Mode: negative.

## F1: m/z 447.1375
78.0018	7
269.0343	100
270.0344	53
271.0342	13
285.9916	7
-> Unassigned. Retention time: 327 s. CE 30.

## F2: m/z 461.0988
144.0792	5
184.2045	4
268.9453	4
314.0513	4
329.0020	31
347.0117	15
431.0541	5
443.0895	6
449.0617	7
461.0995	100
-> Precursor ion composition C14H15F2N8O8-; no structure assigned. Retention time: 359 s. CE 30.
Fragment ions: 144.0792: C5H10N3O2-; 431.0541: C12H9F2N8O8-; 443.0895: C14H13F2N8O7-; 461.0995: C14H15F2N8O8- precursor

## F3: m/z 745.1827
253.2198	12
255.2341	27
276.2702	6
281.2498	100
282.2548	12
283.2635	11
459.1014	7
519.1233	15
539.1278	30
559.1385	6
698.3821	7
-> Unassigned. Retention time: 372 s. CE 30.

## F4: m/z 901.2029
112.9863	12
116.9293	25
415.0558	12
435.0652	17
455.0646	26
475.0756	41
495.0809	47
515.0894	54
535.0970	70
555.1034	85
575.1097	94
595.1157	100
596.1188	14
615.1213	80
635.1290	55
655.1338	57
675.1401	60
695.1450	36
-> Unknown. Retention time: 397 s. CE 30.

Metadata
Mass spectrometer: Thermo Orbitrap Exploris 120
Preparation in this study: Milk culture extracted with methanol and methyl tert-butyl ether, filtered 0.22 um; reversed-phase UHPLC (HSS T3) on Orbitrap, full scan m/z 70-1050, positive and negative ESI; Compound Discoverer.
Material: sterilized milk culture
Method: negative ion mode
Group: thermophile
Treatment: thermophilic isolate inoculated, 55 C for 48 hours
Strain: isolate BR2
Data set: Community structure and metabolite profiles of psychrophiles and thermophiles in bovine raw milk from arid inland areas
